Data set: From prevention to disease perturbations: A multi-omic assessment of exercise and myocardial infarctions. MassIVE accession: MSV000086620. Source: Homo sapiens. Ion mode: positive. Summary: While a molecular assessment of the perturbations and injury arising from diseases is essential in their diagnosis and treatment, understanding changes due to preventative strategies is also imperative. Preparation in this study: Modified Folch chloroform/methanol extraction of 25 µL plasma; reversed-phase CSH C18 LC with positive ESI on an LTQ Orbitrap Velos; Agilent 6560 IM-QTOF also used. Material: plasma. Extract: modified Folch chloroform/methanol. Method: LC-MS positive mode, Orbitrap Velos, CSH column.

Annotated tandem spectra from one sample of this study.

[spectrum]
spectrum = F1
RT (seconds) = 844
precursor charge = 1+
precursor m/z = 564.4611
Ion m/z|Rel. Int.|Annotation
165.0547|0.6|
221.1174|1.5|C13H17O3+
237.1486|1.0|
265.1436|3.7|C15H21O4+
270.2791|31.2|C17H36NO+
288.2894|0.8|
450.3218|2.1|C26H44NO5+
476.3740|0.7|
507.3923|3.0|
508.3994|14.0|C30H54NO5+
536.4679|1.1|
546.4521|2.1|C34H60NO4+
564.4618|100.0|precursor
Interpretation: Ion C34H62NO5+; neutral C34H61NO5, RDBE 5; structure open.

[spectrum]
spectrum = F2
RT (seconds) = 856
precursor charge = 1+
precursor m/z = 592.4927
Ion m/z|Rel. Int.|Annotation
104.1069|3.2|C5H14NO+
184.0734|0.6|
221.1176|0.6|
298.3105|26.2|C19H40NO+
299.3139|4.2|
316.3208|0.5|
321.2063|7.1|C19H29O4+
322.2097|1.1|
574.4836|3.4|C36H64NO4+
575.4870|1.2|
592.4936|100.0|precursor
Interpretation: Formula only (level 4): C36H65NO5, [M+H]+.

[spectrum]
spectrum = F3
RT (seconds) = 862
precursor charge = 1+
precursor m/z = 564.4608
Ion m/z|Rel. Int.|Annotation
221.1174|3.5|C13H17O3+
237.1486|0.7|
265.1437|6.6|C15H21O4+
270.2791|38.3|C17H36NO+
271.2824|3.4|
288.2896|0.5|
321.2061|0.7|
382.2589|0.7|
450.3216|0.7|
507.3921|1.0|
508.3995|7.4|C30H54NO5+
509.4022|1.2|
546.4523|2.4|C34H60NO4+
564.4618|100.0|precursor
Interpretation: Level 4: C34H61NO5 | [M+H]+.

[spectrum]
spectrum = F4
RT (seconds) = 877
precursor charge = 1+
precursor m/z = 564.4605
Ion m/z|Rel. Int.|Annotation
165.0546|0.7|
221.1174|1.3|C13H17O3+
237.1487|1.3|C14H21O3+
265.1437|4.3|C15H21O4+
270.2791|27.9|C17H36NO+
271.2825|1.0|
288.2898|0.5|
338.1960|0.9|
450.3216|1.6|C26H44NO5+
507.3918|2.8|C30H53NO5+•
508.3993|10.3|C30H54NO5+
509.4017|0.6|
536.4672|1.0|
546.4522|2.2|C34H60NO4+
564.4617|100.0|precursor
Interpretation: Formula C34H61NO5 ([M+H]+), rings plus double bonds: 5. No structure assigned.

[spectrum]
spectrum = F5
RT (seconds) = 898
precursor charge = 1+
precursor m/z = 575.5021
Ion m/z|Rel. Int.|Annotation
93.0695|7.6|C7H9+
95.0852|41.9|C7H11+
97.1008|9.7|C7H13+
107.0853|6.6|C8H11+
109.1010|28.4|C8H13+
121.1010|9.0|C9H13+
123.1167|21.1|C9H15+
133.1011|7.8|C10H13+
135.1168|7.3|C10H15+
137.1324|10.3|C10H17+
147.1167|5.7|C11H15+
161.1324|6.3|C12H17+
163.1480|5.3|C12H19+
175.1481|6.7|C13H19+
239.2368|12.5|C16H31O+
245.2264|5.0|C18H29+
263.2368|17.1|C18H31O+
575.5027|100.0|precursor
Interpretation: Composition C37H67O4+; not identified further. Likely class: Glycerolipids.

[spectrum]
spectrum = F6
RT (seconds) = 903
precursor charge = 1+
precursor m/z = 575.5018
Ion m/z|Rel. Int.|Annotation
93.0695|7.9|C7H9+
95.0852|42.7|C7H11+
97.1009|9.2|C7H13+
107.0853|6.0|C8H11+
109.1010|28.5|C8H13+
121.1010|8.2|C9H13+
123.1167|20.3|C9H15+
133.1011|6.9|C10H13+
135.1168|7.2|C10H15+
137.1324|10.1|C10H17+
147.1167|5.6|C11H15+
149.1324|4.9|C11H17+
161.1323|6.5|C12H17+
163.1480|4.9|C12H19+
175.1479|5.6|C13H19+
239.2368|13.0|C16H31O+
263.2368|16.3|C18H31O+
575.5028|100.0|precursor
Interpretation: Composition C37H67O4+; not identified further. Likely class: Glycerolipids.

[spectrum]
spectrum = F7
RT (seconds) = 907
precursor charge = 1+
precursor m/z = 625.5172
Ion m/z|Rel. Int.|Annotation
91.0538|21.5|C7H7+
93.0694|16.4|C7H9+
95.0851|36.0|C7H11+
97.1008|13.2|C7H13+
105.0695|18.6|C8H9+
107.0852|12.6|C8H11+
109.1009|22.1|C8H13+
119.0853|25.9|C9H11+
121.1009|23.6|C9H13+
131.0853|12.4|C10H11+
133.1010|20.4|C10H13+
135.1167|18.9|C10H15+
147.1166|9.9|C11H15+
203.1791|20.0|C15H23+
265.2521|17.4|C18H33O+
339.2886|100.0|C21H39O3+
393.2992|11.5|C24H41O4+
625.5165|54.4|precursor
Interpretation: C41H69O4+; most likely C41H70O5 as [M+H-H2O]+. No structure assigned.

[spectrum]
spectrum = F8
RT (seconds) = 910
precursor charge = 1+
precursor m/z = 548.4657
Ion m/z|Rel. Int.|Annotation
219.1745|15.7|C15H23O+
220.1777|1.8|
221.1174|0.5|
270.2791|35.4|C17H36NO+
271.2824|4.7|
288.2896|0.7|
305.2112|3.8|C19H29O3+
306.2146|0.6|
492.4053|1.0|
548.4671|100.0|precursor
Interpretation: The ion is best explained as C34H62NO4+.

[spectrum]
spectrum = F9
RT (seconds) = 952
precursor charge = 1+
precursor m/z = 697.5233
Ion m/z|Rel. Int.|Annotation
146.9816|12.7|C2H5NaO4P+
474.4663|2.8|
492.4767|2.7|
514.4584|100.0|C32H61NNaO2+
638.4511|45.0|C34H66NNaO6P+
697.5244|3.4|precursor
Interpretation: Lipid SM 32:1;O2 (C37H75N2O6P, [M+Na]+); chains and positions are not fixed.

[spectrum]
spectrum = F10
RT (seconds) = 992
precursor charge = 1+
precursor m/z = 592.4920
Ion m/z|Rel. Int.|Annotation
165.0545|0.6|
221.1173|1.5|C13H17O3+
237.1485|1.1|
265.1434|3.8|C15H21O4+
298.3102|31.9|C19H40NO+
299.3132|0.9|
316.3210|0.9|
478.3523|2.2|C28H48NO5+
504.4044|0.8|
535.4233|3.2|C32H57NO5+•
536.4304|14.8|C32H58NO5+
537.4343|0.7|
564.4989|1.3|C35H66NO4+
574.4827|2.2|C36H64NO4+
592.4932|100.0|precursor
Interpretation: C36H66NO5+ fits the precursor and fragments; [M+H]+ of C36H65NO5. Structure not assigned.

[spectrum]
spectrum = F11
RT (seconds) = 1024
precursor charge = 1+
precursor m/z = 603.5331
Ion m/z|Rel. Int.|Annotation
93.0695|11.7|C7H9+
95.0851|65.9|C7H11+
97.1008|18.0|C7H13+
107.0853|10.5|C8H11+
109.1009|42.6|C8H13+
111.1166|9.7|C8H15+
121.1009|13.1|C9H13+
123.1167|29.3|C9H15+
133.1011|10.6|C10H13+
135.1167|12.3|C10H15+
137.1323|15.2|C10H17+
147.1167|8.4|C11H15+
149.1323|8.0|C11H17+
161.1323|9.5|C12H17+
175.1479|8.2|C13H19+
263.2368|21.4|C18H31O+
267.2677|8.3|C18H35O+
603.5337|100.0|precursor
Interpretation: C39H71O4+; most likely C39H72O5 as [M+H-H2O]+. No structure assigned.

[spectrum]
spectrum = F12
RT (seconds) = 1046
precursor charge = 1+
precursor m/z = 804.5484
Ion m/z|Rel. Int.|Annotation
146.9816|44.3|C2H5NaO4P+
184.0732|2.8|
263.2368|1.0|
465.2370|3.5|
502.3295|1.3|
524.3110|1.5|
599.5028|24.1|C39H67O4+
621.4848|100.0|
622.4878|1.9|
745.4775|49.0|C41H71NaO8P+
746.4866|1.1|
804.5503|27.2|precursor
Interpretation: C44H80NNaO8P+; most likely C44H80NO8P as [M+Na]+. No structure assigned.

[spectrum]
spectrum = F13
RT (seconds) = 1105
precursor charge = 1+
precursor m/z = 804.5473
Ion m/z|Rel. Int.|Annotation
132.0179|1.2|
146.9816|42.0|C2H5NaO4P+
212.1467|1.1|
313.2729|7.1|C19H37O3+
316.1976|1.3|
357.7619|1.5|
358.9480|1.1|
448.7192|1.1|
483.1329|1.4|
489.2363|4.3|C25H39NaO6P+
514.8107|1.4|
524.0031|1.2|
599.5032|16.2|C39H67O4+
607.4879|1.2|
621.4850|100.0|
714.7857|1.4|
745.4777|15.1|C41H71NaO8P+
804.5579|3.6|precursor
Interpretation: C44H80NNaO8P+; most likely C44H80NO8P as [M+Na]+. No structure assigned.

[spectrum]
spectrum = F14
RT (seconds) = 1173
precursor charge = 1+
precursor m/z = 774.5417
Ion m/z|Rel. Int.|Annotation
91.0540|6.9|C7H7+
93.0696|7.2|C7H9+
95.0852|5.0|C7H11+
105.0697|5.3|C8H9+
107.0854|4.9|C8H11+
117.0697|3.6|
119.0855|7.3|C9H11+
121.1011|4.0|C9H13+
131.0855|6.5|C10H11+
133.1011|4.9|C10H13+
145.1012|5.3|C11H13+
159.1169|3.5|
184.0734|61.6|C5H15NO4P+
185.0770|13.5|
186.0778|4.8|
292.2999|16.9|C20H38N+
385.2739|100.0|C25H37O3+
390.2766|25.4|C20H41NO4P+
Interpretation: Composition C45H77NO7P+; not identified further.

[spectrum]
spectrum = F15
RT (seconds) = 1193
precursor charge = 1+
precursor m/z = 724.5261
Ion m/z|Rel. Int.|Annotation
91.0540|13.7|C7H7+
93.0696|11.1|C7H9+
95.0852|12.9|C7H11+
105.0697|11.3|C8H9+
107.0854|9.8|C8H11+
117.0698|7.5|C9H9+
119.0855|20.1|C9H11+
121.1011|12.1|C9H13+
129.0547|16.0|C6H9O3+
131.0856|10.1|C10H11+
133.1012|15.1|C10H13+
147.1169|8.1|C11H15+
203.1796|25.5|C15H23+
266.2844|34.6|C18H36N+
269.2263|10.6|C20H29+
361.2738|100.0|C23H37O3+
362.2774|21.5|
364.2611|44.8|C18H39NO4P+
Interpretation: Composition C41H75NO7P+; not identified further.

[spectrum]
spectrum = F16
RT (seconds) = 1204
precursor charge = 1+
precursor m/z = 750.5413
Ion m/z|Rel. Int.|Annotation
91.0539|12.5|C7H7+
93.0696|10.7|C7H9+
95.0852|12.8|C7H11+
105.0697|11.3|C8H9+
107.0854|9.2|C8H11+
119.0855|17.4|C9H11+
121.1011|11.4|C9H13+
129.0546|12.7|C6H9O3+
131.0855|9.7|C10H11+
133.1012|13.5|C10H13+
203.1795|20.9|C15H23+
269.2263|9.2|C20H29+
292.3000|22.8|C20H38N+
361.2736|100.0|C23H37O3+
362.2772|14.4|
364.2608|8.4|C18H39NO4P+
387.2893|45.8|C25H39O3+
390.2767|42.7|C20H41NO4P+
Interpretation: Composition C43H77NO7P+; not identified further.

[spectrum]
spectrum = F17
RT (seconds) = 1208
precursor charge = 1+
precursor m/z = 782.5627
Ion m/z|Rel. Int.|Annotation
95.0851|2.3|
97.1003|1.2|
109.1005|1.4|
135.1165|1.3|
146.9815|100.0|C2H5NaO4P+
184.0731|15.3|
239.2370|1.9|
265.2524|3.4|
441.2393|2.3|
467.2525|4.6|C23H41NaO6P+
478.3279|1.3|
504.3441|1.4|
577.5179|52.4|
599.4999|59.9|C37H68NaO4+
723.4932|13.5|C39H73NaO8P+
782.5658|4.7|precursor
Interpretation: Lipid PC 34:1 (C42H82NO8P, [M+Na]+); chains and positions are not fixed.

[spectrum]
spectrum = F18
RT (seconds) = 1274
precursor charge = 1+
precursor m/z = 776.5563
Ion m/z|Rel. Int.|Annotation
91.0538|8.8|C7H7+
93.0695|10.5|C7H9+
95.0850|4.9|C7H11+
105.0694|6.1|C8H9+
107.0853|7.1|C8H11+
117.0697|4.2|C9H9+
119.0851|9.4|C9H11+
131.0853|8.0|C10H11+
133.1008|7.2|C10H13+
145.1010|6.7|C11H13+
146.9814|6.3|
147.1172|3.9|
184.0730|29.1|C5H15NO4P+
185.0766|5.7|
294.3150|33.9|C20H40N+
312.3256|4.4|C20H42NO+
385.2735|100.0|C25H37O3+
392.2919|26.9|C20H43NO4P+
Interpretation: Composition C45H79NO7P+; not identified further. Likely class: Glycerophospholipids.

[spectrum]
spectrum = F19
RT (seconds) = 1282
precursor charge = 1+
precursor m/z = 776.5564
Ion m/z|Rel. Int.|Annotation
91.0538|6.0|C7H7+
93.0695|6.9|C7H9+
95.0852|4.4|C7H11+
105.0696|5.6|C8H9+
107.0853|4.7|C8H11+
117.0696|3.7|
119.0854|6.5|C9H11+
121.1010|3.9|
131.0854|6.1|C10H11+
133.1011|5.0|C10H13+
145.1011|4.1|C11H13+
147.1168|2.7|
159.1167|2.9|
161.1325|2.2|
184.0732|9.4|C5H15NO4P+
294.3151|19.5|C20H40N+
385.2736|100.0|C25H37O3+
392.2918|25.0|C20H43NO4P+
Interpretation: Composition C45H79NO7P+; not identified further.

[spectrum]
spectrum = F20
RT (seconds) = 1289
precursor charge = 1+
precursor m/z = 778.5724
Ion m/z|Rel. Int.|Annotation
91.0540|6.3|C7H7+
93.0695|7.4|C7H9+
95.0852|7.2|C7H11+
105.0694|5.8|C8H9+
107.0853|5.3|C8H11+
117.0698|5.1|C9H9+
119.0854|6.8|C9H11+
121.1009|6.3|C9H13+
131.0853|6.5|C10H11+
133.1013|6.3|C10H13+
145.1010|5.0|C11H13+
159.1168|4.2|C12H15+
184.0732|100.0|C5H15NO4P+
354.2787|29.4|C24H36NO+
387.2885|9.4|C25H39O3+
389.3047|18.8|C25H41O3+
637.5546|81.4|C43H73O3+
778.5615|9.2|
Interpretation: Composition C45H81NO7P+; not identified further.

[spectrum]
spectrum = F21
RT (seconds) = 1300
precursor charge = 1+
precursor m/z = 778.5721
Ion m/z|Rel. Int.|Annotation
294.3058|1.4|
320.3184|1.9|
361.2675|21.6|
387.2892|20.7|C25H39O3+
392.2777|47.2|C23H38NO4+
393.0529|1.1|
418.2961|100.0|C25H40NO4+
419.0508|3.1|
637.5439|13.0|
734.5345|1.6|
760.5880|23.2|
Interpretation: Composition C45H81NO7P+; not identified further. Likely class: Glycerophospholipids.

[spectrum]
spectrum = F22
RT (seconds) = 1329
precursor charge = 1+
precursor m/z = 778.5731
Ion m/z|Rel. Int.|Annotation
91.0538|6.3|C7H7+
93.0695|7.9|C7H9+
95.0851|6.6|C7H11+
105.0697|5.8|C8H9+
107.0852|4.8|C8H11+
119.0853|8.2|C9H11+
121.1010|5.0|C9H13+
131.0854|5.9|C10H11+
133.1009|6.1|C10H13+
145.1010|4.4|C11H13+
146.9817|7.1|
184.0732|39.3|C5H15NO4P+
185.0766|8.9|
294.3149|26.3|C20H40N+
312.3259|4.2|C20H42NO+
359.2581|7.4|C23H35O3+
387.2888|100.0|C25H39O3+
392.2916|22.9|C20H43NO4P+
Interpretation: Composition C45H81NO7P+; not identified further.

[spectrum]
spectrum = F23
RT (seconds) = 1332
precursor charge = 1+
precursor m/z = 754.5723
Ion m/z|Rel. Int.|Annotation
93.0696|2.7|
95.0852|5.7|C7H11+
107.0854|2.4|
109.1010|3.4|
121.1011|2.8|
123.1168|1.5|
131.0856|1.2|
133.1012|1.5|
135.1168|2.0|
149.1324|1.3|
163.1481|1.8|
289.2528|1.4|
294.3153|9.6|C20H40N+
337.2738|2.3|
363.2894|100.0|C23H39O3+
364.2922|11.8|
392.2923|19.4|C20H43NO4P+
393.2962|1.9|
Interpretation: Composition C43H81NO7P+; not identified further. Likely class: Glycerophospholipids.

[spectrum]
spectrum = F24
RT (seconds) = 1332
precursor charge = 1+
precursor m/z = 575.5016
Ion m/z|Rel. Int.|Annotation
95.0852|39.3|C7H11+
97.1008|8.4|C7H13+
107.0853|5.4|C8H11+
109.1010|29.6|C8H13+
121.1010|9.7|C9H13+
123.1167|19.6|C9H15+
133.1011|5.2|C10H13+
135.1168|7.8|C10H15+
137.1324|10.5|C10H17+
149.1324|6.1|C11H17+
161.1323|5.5|C12H17+
163.1480|6.1|C12H19+
175.1480|5.2|C13H19+
239.2368|11.9|C16H31O+
245.2264|9.1|C18H29+
263.2369|27.2|C18H31O+
313.2736|7.8|C19H37O3+
575.5028|100.0|precursor
Interpretation: Composition C37H67O4+; not identified further.

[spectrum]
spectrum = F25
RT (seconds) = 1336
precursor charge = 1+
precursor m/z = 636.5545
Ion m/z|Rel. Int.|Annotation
95.0851|7.9|C7H11+
97.1010|4.9|C7H13+
109.1012|7.4|C8H13+
121.1011|7.7|C9H13+
123.1162|4.5|C9H15+
135.1169|6.2|C10H15+
137.1322|2.1|
147.1169|2.3|
149.1321|2.8|
241.0915|2.2|
245.2254|3.7|
247.2415|2.6|
263.2361|5.5|C18H31O+
265.2519|7.0|C18H33O+
337.2737|82.7|C21H37O3+
339.2890|100.0|C21H39O3+
601.5187|32.2|C39H69O4+
619.5277|3.2|
Interpretation: DG 18:1_18:2, C39H70O5, [M+NH4]+; diacylglycerol by its class-specific fragments.

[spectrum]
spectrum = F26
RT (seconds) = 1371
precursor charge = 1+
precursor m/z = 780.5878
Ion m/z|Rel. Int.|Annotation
91.0538|8.0|C7H7+
93.0695|7.2|C7H9+
95.0851|8.1|C7H11+
105.0695|7.2|C8H9+
107.0853|6.3|C8H11+
117.0695|5.6|C9H9+
119.0853|13.4|C9H11+
121.1009|7.5|C9H13+
129.0545|11.4|C6H9O3+
131.0854|6.9|C10H11+
133.1010|10.7|C10H13+
147.1164|6.3|C11H15+
171.1167|5.7|C13H15+
203.1792|18.4|C15H23+
269.2257|9.0|C20H29+
322.3462|32.3|C22H44N+
361.2731|100.0|C23H37O3+
420.3234|40.7|C22H47NO4P+
Interpretation: Composition C45H83NO7P+; not identified further.

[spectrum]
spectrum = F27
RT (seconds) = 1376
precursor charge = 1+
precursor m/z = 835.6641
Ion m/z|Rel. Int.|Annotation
146.9818|14.3|C2H5NaO4P+
612.6084|2.8|
613.6113|1.2|
630.6193|2.3|
652.6006|100.0|
653.6039|40.6|
776.5934|35.5|C44H84NNaO6P+
777.5962|15.7|
835.6674|2.5|precursor
Interpretation: C47H93N2NaO6P+; most likely C47H93N2O6P as [M+Na]+. No structure assigned. Likely class: Sphingolipids.

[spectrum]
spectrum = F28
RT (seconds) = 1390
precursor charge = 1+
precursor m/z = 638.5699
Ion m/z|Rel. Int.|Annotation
95.0852|4.2|C7H11+
97.1005|2.3|
111.1167|2.3|
121.1013|3.1|
163.0484|2.1|
215.9009|2.1|
247.2417|6.1|C18H31+
265.2517|9.3|C18H33O+
283.2631|27.2|C18H35O2+
311.2931|28.0|C20H39O2+
331.3633|2.1|
339.2888|100.0|C21H39O3+
418.9082|2.0|
489.8914|2.2|
525.1469|2.4|
536.3903|2.2|
549.8258|2.3|
603.5334|23.9|C39H71O4+
Interpretation: Lipid: DG 18:1_18:1 (C39H72O5, [M+NH4]+).

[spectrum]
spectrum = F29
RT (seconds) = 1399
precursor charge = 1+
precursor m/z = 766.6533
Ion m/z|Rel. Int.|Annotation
184.0735|5.5|
236.2375|3.8|
250.2533|2.3|
252.2688|12.7|C17H34N+
253.2724|1.5|
264.2684|100.0|C18H34N+
265.2717|12.8|
266.2843|1.1|
282.2792|12.7|C18H36NO+
283.2821|1.6|
340.3575|2.9|
574.5919|1.8|
586.5923|2.5|
588.6079|5.0|C40H78NO+
589.6111|1.7|
604.6032|3.5|
605.6063|1.0|
766.6570|1.3|precursor
Interpretation: Composition C46H88NO7+; not identified further.
